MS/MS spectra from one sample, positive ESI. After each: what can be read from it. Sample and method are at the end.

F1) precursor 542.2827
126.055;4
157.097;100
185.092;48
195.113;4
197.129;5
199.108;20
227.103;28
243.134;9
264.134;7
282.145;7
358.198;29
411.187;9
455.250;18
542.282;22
C24H40N5O9+; most likely C24H39N5O9 as [M+H]+. No structure assigned. Likely class: Polypeptides. Retention 120 s.
Fragment ions: 542.282 C24H40N5O9+ (precursor) | 455.250 C21H35N4O7+ (loss of C3H5NO2) | 411.187 C18H27N4O7+ (loss of C6H13NO2) | 358.198 C16H28N3O6+ (loss of C8H12N2O3) | 282.145 C13H20N3O4+ | 264.134 C13H18N3O3+ | 243.134 C11H19N2O4+ | 227.103 C10H15N2O4+ | 199.108 C9H15N2O3+ | 197.129 C10H17N2O2+ | 195.113 C10H15N2O2+ | 185.092 C8H13N2O3+ | 157.097 C7H13N2O2+ | 126.055 C6H8NO2+
Candidates for C24H39N5O9 [M+H]+, with the chance of each: CC(C)CC(NC(=O)C(CCC(=O)O)NC(=O)C1CCCN1C(=O)C1CCCN1C(=O)C(N)CO)C(=O)O (in silico) (0.12) | CCC(C)C(NC(=O)C(CCC(=O)O)NC(=O)C1CCCN1C(=O)C1CCCN1C(=O)C(N)CO)C(=O)O (in silico) (0.08) | other (0.80)

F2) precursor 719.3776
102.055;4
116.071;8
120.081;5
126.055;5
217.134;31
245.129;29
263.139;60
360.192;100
The ion is C38H51N6O8+. Likely class: Polypeptides. Retention 122 s.
Fragment ions: 360.192 C19H26N3O4+ | 263.139 C14H19N2O3+ | 245.129 C14H17N2O2+ | 217.134 C13H17N2O+ | 126.055 C6H8NO2+ | 120.081 C8H10N+ | 116.071 C5H10NO2+ | 102.055 C4H8NO2+

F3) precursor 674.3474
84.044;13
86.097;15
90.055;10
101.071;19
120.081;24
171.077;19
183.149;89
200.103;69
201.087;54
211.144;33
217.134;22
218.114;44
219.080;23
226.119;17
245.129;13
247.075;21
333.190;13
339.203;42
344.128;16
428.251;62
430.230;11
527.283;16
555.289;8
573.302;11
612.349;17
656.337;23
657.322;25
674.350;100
C30H49N7NaO9+; most likely C30H49N7O9 as [M+Na]+. No structure assigned. Likely class: Polypeptides. Another ion of the same compound would help confirm this. Retention 128 s.
Fragment ions: 674.350 C30H49N7NaO9+ (precursor) | 657.322 C30H46N6NaO9+ (loss of NH3) | 656.337 C30H47N7NaO8+ (loss of H2O) | 612.349 C29H47N7NaO6+ (loss of CH2O3) | 555.289 C26H40N6NaO6+ (loss of C4H9NO3) | 344.128 C22H18NO3+ | 247.075 C17H11O2+ | 245.129 C14H17N2O2+ | 226.119 C10H16N3O3+ | 219.080 C16H11O+ | 218.114 C8H16N3O4+ | 217.134 C13H17N2O+ | 211.144 C11H19N2O2+ | 200.103 C8H14N3O3+ | 183.149 C10H19N2O+ | 171.077 C7H11N2O3+ | 120.081 C8H10N+ | 101.071 C4H9N2O+ | 90.055 C3H8NO2+ | 86.097 C5H12N+ | 84.044 C4H6NO+

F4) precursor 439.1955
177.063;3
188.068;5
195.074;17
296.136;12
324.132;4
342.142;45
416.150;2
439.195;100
C21H28N4NaO5+; most likely C21H28N4O5 as [M+Na]+. No structure assigned. Retention 135 s.
Fragment ions: 439.195 C21H28N4NaO5+ (precursor) | 342.142 C16H21N3NaO4+ (loss of C5H7NO) | 324.132 C16H19N3NaO3+ (loss of C5H9NO2) | 296.136 C15H19N3NaO2+ (loss of C6H9NO3) | 195.074 C7H12N2NaO3+ | 188.068 C9H11NNaO2+ | 177.063 C7H10N2NaO2+
Candidates for C21H28N4O5 [M+Na]+, with the chance of each: NCC(=O)N1CCCC1C(=O)NC(Cc1ccccc1)C(=O)N1CCCC1C(=O)O (in silico) (0.16) | other (0.84)

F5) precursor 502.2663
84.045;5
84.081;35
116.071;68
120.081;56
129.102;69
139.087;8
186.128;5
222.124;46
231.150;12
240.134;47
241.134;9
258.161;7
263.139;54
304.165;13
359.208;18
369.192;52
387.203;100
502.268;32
C25H36N5O6+; most likely C25H35N5O6 as [M+H]+. No structure assigned. Retention 140 s.
Fragment ions: 502.268 C25H36N5O6+ (precursor) | 387.203 C20H27N4O4+ (loss of C5H9NO2) | 369.192 C20H25N4O3+ (loss of C5H11NO3) | 359.208 C19H27N4O3+ (loss of C6H9NO3) | 304.165 C16H22N3O3+ (loss of C9H14N2O3) | 263.139 C14H19N2O3+ | 241.134 C15H17N2O+ | 240.134 C11H18N3O3+ | 231.150 C14H19N2O+ | 222.124 C11H16N3O2+ | 186.128 C13H16N+ | 139.087 C7H11N2O+ | 129.102 C6H13N2O+ | 120.081 C8H10N+ | 116.071 C5H10NO2+ | 84.081 C5H10N+ | 84.045 C4H6NO+
Candidates for C25H35N5O6 [M+H]+, with the chance of each: NCCCCC(NC(=O)C1CCC(=O)N1)C(=O)NC(Cc1ccccc1)C(=O)N1CCCC1C(=O)O (in silico) (0.20) | other (0.80)

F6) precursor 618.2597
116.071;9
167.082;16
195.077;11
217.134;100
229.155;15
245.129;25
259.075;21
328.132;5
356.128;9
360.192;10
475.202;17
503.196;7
C29H40N5O8S+; most likely C29H39N5O8S as [M+H]+. No structure assigned. Likely class: Polypeptides. Retention 149 s.
Fragment ions: 503.196 C24H31N4O6S+ (loss of C5H9NO2) | 475.202 C23H31N4O5S+ (loss of C6H9NO3) | 356.128 C15H22N3O5S+ | 245.129 C14H17N2O2+ | 229.155 C11H21N2O3+ | 217.134 C13H17N2O+ | 195.077 C9H11N2O3+ | 167.082 C8H11N2O2+ | 116.071 C5H10NO2+
Candidates for C29H39N5O8S [M+H]+, with the chance of each: CS(=O)CCC(NC(=O)C1CCC(=O)N1)C(=O)N1CCCC1C(=O)NC(Cc1ccccc1)C(=O)N1CCCC1C(=O)O (in silico) (0.14) | other (0.86)

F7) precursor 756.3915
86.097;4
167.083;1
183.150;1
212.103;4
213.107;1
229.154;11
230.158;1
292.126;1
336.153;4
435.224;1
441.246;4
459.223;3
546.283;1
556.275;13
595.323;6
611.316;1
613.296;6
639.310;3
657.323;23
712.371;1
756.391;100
Not annotated. Retention 153 s.

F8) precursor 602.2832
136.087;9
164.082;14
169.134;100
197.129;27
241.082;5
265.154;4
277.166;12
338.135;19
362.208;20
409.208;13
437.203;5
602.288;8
C29H40N5O9+; most likely C29H39N5O9 as [M+H]+. No structure assigned. Retention 161 s.
Fragment ions: 602.288 C29H40N5O9+ (precursor) | 437.203 C20H29N4O7+ (loss of C9H11NO2) | 409.208 C19H29N4O6+ (loss of C10H11NO3) | 362.208 C19H28N3O4+ | 338.135 C15H20N3O6+ | 277.166 C14H21N4O2+ | 265.154 C14H21N2O3+ | 241.082 C10H13N2O5+ | 197.129 C10H17N2O2+ | 169.134 C9H17N2O+ | 164.082 C8H10N3O+ | 136.087 C7H10N3+
Candidates for C29H39N5O9 [M+H]+, with the chance of each: CC(C)C(NC(=O)C1CCCN1C(=O)C(CCC(=O)O)NC(=O)C1CCC(=O)N1)C(=O)NC(Cc1ccccc1)C(=O)O (in silico) (0.20) | other (0.80)

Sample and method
Listed for the study as a whole: Pseudomonas, Bacillus
Acquired on: Q Exactive
Time: 96 hours
Medium: LB
Title: Pseud Bac timecourse
